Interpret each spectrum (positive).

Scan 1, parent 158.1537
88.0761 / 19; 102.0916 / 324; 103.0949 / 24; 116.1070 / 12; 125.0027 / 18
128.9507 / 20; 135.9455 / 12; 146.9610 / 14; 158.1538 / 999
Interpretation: Fragment formulas: 102.0916 C5H12NO+, 88.0761 C4H10NO+. Ion C9H20NO+, likely [M+H]+ of C9H19NO; structure open. Confidence 0.95. RT 4.1 min.

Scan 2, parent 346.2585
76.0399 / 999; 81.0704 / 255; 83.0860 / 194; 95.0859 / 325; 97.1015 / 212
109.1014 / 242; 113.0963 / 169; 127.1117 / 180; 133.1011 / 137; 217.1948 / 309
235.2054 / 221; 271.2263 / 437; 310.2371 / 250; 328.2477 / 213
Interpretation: Ion C18H36NO5+, likely [M+H]+ of C18H35NO5; structure open. Likely class: Carboxylic acids and derivatives. Confidence 0.98. RT 4.1 min.

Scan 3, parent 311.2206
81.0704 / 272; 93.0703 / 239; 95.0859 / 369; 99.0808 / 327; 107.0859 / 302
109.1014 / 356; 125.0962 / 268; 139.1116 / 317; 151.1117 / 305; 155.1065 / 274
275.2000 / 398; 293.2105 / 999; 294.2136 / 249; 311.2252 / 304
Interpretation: Ion formula C18H31O4+; adduct and structure open. Possibly formed in the source. Confidence 1.00. RT 4.1 min.

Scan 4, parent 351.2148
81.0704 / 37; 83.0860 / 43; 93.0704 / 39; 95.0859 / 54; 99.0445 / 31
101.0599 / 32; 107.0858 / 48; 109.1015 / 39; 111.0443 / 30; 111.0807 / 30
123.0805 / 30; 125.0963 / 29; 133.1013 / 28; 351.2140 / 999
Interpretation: Main product ions: 107.0858 C8H11+, 95.0859 C7H11+, 83.0860 C6H11+. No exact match. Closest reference: FA 18:3;O2 ([M+H-H2O]+ 293.2111), shifted by +58.0055 (+C2H2O2). Ion formula C20H31O5+. Treat the relationship as a lead only. RT 4.1 min.

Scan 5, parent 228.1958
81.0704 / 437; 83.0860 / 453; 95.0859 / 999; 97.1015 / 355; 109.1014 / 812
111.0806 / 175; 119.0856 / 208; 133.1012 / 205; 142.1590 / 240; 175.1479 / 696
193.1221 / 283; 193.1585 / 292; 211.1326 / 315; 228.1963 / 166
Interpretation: Main product ions: 175.1479 C13H19+, 109.1014 C8H13+, 97.1015 C7H13+, 95.0859 C7H11+, 83.0860 C6H11+, 81.0704 C6H9+. Ion formula C13H26NO2+; adduct and structure open. Likely class: Fatty Acyls. Confidence 1.00. RT 4.1 min.

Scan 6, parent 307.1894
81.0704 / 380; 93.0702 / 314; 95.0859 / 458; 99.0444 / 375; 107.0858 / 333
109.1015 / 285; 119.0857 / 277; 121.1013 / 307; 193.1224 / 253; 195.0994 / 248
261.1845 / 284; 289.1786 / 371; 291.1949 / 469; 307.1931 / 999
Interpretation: Not annotated. RT 4.2 min.

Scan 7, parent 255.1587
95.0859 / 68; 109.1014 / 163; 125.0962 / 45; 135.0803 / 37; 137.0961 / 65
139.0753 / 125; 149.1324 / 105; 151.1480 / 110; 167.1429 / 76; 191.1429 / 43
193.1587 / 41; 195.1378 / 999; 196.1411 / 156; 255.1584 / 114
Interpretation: Ion formula C14H23O4+; adduct and structure open. Confidence 0.99. RT 4.2 min.

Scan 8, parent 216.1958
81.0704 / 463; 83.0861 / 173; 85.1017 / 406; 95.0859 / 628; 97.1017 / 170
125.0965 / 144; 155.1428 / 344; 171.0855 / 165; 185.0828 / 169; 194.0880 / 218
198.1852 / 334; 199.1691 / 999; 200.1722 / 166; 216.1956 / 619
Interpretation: Main product ions: 199.1691 C12H23O2+, 95.0859 C7H11+, 85.1017 C6H13+, 81.0704 C6H9+. Ion C12H26NO2+, likely [M+H]+ of C12H25NO2; structure open. Likely class: Organonitrogen compounds. Confidence 0.96. RT 4.2 min.
Ranked candidates for C12H25NO2 [M+H]+: NAE 10:0, CCCCCCCCCC(=O)NCCO (0.46) | 2-aminoethyl decanoate, CCCCCCCCCC(=O)OCCN (0.06) | something else (0.48)

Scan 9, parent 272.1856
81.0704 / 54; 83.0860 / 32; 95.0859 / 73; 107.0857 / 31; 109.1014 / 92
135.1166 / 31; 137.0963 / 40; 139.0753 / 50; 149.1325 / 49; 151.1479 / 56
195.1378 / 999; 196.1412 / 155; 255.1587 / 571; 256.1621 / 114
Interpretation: Fragment formulas: 255.1587 C14H23O4+, 195.1378 C12H19O2+, 109.1014 C8H13+. Ion formula C14H26NO4+; adduct and structure open. Confidence 1.00. RT 4.3 min.

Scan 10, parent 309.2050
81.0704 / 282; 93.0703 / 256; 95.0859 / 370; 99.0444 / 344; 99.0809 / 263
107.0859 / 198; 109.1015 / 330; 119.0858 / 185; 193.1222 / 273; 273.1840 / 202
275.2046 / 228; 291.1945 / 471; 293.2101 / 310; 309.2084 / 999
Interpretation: Main product ions: 291.1945 C18H27O3+, 109.1015 C8H13+, 99.0444 C5H7O2+, 95.0859 C7H11+. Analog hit: FA 18:3;O2 | [M+H-H2O]+ | delta +15.9949 | +O. Ion formula C18H29O4+. The formula is firmer than the structure. RT 4.3 min.

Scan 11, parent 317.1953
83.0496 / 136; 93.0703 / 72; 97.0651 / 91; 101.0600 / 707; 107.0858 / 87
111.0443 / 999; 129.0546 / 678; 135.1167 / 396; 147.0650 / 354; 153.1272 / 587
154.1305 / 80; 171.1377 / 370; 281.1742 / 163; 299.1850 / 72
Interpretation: Ion C16H29O6+, likely [M+H]+ of C16H28O6; structure open. Confidence 0.97. RT 4.3 min.

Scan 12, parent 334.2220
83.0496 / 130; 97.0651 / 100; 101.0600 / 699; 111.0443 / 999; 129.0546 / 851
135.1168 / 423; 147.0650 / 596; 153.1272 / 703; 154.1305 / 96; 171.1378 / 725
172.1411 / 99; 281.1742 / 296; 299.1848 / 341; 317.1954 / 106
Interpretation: Ion C16H32NO6+, likely [M+NH4]+ of C16H28O6; structure open. Confidence 0.99. RT 4.3 min.
Ranked candidates for C16H28O6 [M+NH4]+: O=C(O)CCCCCCCCCOC(=O)CCCCC(=O)O (in silico) (0.17) | something else (0.83)

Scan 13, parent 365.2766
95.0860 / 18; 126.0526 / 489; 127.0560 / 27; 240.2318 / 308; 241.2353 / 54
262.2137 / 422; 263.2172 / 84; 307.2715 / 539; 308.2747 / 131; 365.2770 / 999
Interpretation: Peaks explained: 307.2715 C17H36N2NaO+, 262.2137 C15H29NNaO+, 126.0526 C4H9NNaO2+. [M+Na]+ of C19H38N2O3: Lauramidopropyl betaine, CCCCCCCCCCCC(=O)NCCC[N+](C)(C)CC(=O)[O-], or an isomer much like it. Likely class: Carboxylic acids and derivatives. Confidence 0.91. RT 4.3 min.
Ranked candidates for C19H38N2O3 [M+Na]+: Lauramidopropyl betaine, CCCCCCCCCCCC(=O)NCCC[N+](C)(C)CC(=O)[O-] (0.91) | something else (0.09)

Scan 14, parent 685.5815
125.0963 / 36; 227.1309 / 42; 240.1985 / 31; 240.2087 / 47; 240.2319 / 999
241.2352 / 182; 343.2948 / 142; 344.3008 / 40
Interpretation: Ion formula C38H77N4O6+; adduct and structure open. Confidence 0.97. RT 4.3 min.
Ranked candidates for C19H38N2O3 [2M+H]+: Lauramidopropyl betaine, CCCCCCCCCCCC(=O)NCCC[N+](C)(C)CC(=O)[O-] (0.30) | something else (0.70)

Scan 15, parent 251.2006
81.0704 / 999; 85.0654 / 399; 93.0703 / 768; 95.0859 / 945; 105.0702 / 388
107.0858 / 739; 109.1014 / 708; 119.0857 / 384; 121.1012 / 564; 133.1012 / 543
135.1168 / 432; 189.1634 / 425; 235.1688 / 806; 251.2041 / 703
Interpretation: Unknown. RT 4.4 min.

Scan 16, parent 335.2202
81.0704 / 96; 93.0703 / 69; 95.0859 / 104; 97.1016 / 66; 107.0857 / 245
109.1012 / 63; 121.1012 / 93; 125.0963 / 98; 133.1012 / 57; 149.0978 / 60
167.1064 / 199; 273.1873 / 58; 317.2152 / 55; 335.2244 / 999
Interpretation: Fragments: 167.1064 C10H15O2+, 121.1012 C9H13+, 107.0857 C8H11+, 95.0859 C7H11+, 93.0703 C7H9+, 81.0704 C6H9+. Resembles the [M+H-H2O]+ spectrum of FA 18:3;O2 (m/z 293.2111); the precursor differs by +C2H2O. That gives C20H31O4+. Treat the relationship as a lead only. RT 4.4 min.

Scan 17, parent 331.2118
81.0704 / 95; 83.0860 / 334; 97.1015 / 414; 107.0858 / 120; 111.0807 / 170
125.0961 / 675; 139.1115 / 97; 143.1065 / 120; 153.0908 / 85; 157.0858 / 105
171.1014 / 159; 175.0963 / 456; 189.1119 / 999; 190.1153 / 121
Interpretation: Ion C17H31O6+, likely [M+H]+ of C17H30O6; structure open. Confidence 0.95. RT 4.5 min.

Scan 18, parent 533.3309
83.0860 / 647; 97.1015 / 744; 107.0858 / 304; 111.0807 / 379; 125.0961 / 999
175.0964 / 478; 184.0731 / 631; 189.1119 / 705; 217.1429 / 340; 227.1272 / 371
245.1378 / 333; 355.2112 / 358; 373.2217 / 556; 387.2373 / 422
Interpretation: Main product ions: 189.1119 C9H17O4+, 97.1015 C7H13+, 83.0860 C6H11+. Level 4: C27H48O10 | [M+H]+. RT 4.5 min.

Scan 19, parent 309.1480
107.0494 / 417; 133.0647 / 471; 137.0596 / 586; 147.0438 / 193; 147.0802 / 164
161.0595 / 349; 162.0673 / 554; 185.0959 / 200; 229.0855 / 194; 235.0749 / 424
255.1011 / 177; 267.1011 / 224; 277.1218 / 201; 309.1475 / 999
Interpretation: Ion formula C20H21O3+; adduct and structure open. Confidence 0.98. RT 4.5 min.

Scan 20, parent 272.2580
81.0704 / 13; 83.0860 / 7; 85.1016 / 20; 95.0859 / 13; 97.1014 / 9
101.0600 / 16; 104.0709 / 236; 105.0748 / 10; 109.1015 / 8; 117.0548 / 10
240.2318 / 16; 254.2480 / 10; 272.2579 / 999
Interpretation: Main product ions: 104.0709 C4H10NO2+, 85.1016 C6H13+. Ion formula C16H34NO2+; adduct and structure open. Confidence 1.00. RT 4.6 min.
Ranked candidates for C16H33NO2 [M+H]+: 2-(Dodecyldimethylammonio)acetate, CCCCCCCCCCCC[N+](C)(C)CC(=O)[O-] (0.30) | something else (0.70)

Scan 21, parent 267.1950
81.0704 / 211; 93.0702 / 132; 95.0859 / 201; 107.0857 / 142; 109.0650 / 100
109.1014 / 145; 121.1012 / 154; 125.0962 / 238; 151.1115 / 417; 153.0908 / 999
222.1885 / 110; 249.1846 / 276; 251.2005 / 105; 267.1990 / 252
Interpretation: Ion formula C16H27O3+; adduct and structure open. Confidence 1.00. RT 4.6 min.

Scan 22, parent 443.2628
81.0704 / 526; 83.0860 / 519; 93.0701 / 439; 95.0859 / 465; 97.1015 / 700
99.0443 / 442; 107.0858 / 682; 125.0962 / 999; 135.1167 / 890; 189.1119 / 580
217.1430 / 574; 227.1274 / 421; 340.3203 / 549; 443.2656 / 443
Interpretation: Ion formula C23H39O8+; adduct and structure open. Confidence 0.99. RT 4.6 min.

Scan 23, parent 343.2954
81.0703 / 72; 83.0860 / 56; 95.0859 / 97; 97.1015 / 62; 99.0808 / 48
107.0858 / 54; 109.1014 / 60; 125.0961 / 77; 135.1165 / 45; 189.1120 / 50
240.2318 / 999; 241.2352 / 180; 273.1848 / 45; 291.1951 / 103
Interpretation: Ion formula C19H39N2O3+; adduct and structure open. Confidence 1.00. RT 4.6 min.

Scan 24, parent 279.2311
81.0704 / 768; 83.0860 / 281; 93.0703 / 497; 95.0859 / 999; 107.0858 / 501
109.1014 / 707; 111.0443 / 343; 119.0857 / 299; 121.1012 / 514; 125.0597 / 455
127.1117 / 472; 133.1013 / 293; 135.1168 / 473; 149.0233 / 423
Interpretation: Fragments: 109.1014 C8H13+, 95.0859 C7H11+, 81.0704 C6H9+. [M+H]+ of C18H30O2. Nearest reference: FA 18:3; the fit is partial. The chain is known only by its carbons and double bonds. Belongs to fatty acid. RT 4.6 min.

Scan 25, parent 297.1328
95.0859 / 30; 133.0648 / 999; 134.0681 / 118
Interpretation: Ion C15H21O6+, likely [M+H]+ of C15H20O6; structure open. Confidence 0.92. RT 4.7 min.

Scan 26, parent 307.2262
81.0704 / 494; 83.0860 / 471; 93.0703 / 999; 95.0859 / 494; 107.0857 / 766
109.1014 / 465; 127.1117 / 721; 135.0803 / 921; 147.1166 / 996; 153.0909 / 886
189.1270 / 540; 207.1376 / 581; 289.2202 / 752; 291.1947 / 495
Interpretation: Assigned ions: 153.0909 C9H13O2+, 147.1166 C11H15+, 135.0803 C9H11O+, 127.1117 C8H15O+, 107.0857 C8H11+, 93.0703 C7H9+. Ion C19H31O3+, likely [M+H]+ of C19H30O3; structure open. Confidence 0.80. RT 4.7 min.

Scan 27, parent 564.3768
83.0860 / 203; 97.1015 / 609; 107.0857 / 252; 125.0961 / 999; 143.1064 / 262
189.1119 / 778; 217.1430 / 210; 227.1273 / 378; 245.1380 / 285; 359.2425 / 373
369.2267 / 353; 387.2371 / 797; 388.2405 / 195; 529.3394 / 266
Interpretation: Peaks explained: 387.2371 C20H35O7+, 189.1119 C9H17O4+, 97.1015 C7H13+. Ion C28H54NO10+, likely [M+NH4]+ of C28H50O10; structure open. Confidence 0.96. RT 4.7 min.

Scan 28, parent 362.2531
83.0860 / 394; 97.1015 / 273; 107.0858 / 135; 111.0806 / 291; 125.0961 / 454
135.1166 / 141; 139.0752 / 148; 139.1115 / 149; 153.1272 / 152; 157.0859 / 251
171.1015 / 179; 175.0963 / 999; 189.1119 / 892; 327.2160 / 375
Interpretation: Assigned ions: 189.1119 C9H17O4+, 175.0963 C8H15O4+. Ion C18H36NO6+, likely [M+NH4]+ of C18H32O6; structure open. Confidence 0.98. RT 4.7 min.

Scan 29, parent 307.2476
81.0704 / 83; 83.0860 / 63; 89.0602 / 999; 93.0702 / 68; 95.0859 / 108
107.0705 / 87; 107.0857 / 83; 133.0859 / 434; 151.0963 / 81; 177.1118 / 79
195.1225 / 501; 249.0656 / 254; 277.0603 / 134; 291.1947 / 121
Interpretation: Ion C16H35O5+, likely [M+H]+ of C16H34O5; structure open. Likely class: Organooxygen compounds. Confidence 0.98. RT 4.8 min.
Ranked candidates for C16H34O5 [M+H]+: CCCCCCCCOCCOCCOCCOCCO (0.34) | something else (0.66)

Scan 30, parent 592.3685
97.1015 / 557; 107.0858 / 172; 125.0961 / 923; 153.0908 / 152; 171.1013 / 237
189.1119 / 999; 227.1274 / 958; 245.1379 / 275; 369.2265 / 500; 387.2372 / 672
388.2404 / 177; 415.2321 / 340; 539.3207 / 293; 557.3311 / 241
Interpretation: Ion C29H54NO11+, likely [M+NH4]+ of C29H50O11; structure open. Confidence 1.00. RT 4.8 min.

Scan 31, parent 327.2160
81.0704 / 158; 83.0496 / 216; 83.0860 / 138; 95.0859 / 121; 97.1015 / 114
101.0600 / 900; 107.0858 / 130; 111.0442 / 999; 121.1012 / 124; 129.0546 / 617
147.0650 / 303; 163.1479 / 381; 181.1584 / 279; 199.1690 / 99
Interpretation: Fragments: 163.1479 C12H19+, 129.0546 C6H9O3+, 111.0442 C6H7O2+, 101.0600 C5H9O2+. Best ion formula, uncertain: C18H31O5+. Confidence 0.85. RT 4.8 min.

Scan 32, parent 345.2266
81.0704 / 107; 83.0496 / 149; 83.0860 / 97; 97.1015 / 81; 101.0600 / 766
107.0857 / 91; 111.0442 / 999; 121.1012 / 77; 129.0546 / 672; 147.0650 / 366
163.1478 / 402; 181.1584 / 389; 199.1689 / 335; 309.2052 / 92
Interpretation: Ion C18H33O6+, likely [M+H]+ of C18H32O6; structure open. Confidence 0.99. RT 4.9 min.
Ranked candidates for C18H32O6 [M+H]+: O=C(O)CCCCCCCCCCCOC(=O)CCCCC(=O)O (in silico) (0.12) | something else (0.88)

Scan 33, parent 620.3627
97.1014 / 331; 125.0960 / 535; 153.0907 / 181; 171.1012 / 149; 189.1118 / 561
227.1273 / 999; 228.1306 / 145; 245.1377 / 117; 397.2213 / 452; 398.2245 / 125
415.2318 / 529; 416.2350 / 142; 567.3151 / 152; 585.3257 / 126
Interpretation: Best ion formula, uncertain: C30H54NO12+. RT 4.9 min.

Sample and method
Listed for the study as a whole: Homo sapiens, environmental samples
MS platform: Orbitrap (Q-Exactive)
Preparation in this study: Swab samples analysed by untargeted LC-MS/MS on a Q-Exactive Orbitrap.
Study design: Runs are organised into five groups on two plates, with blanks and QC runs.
This injection: material: swab
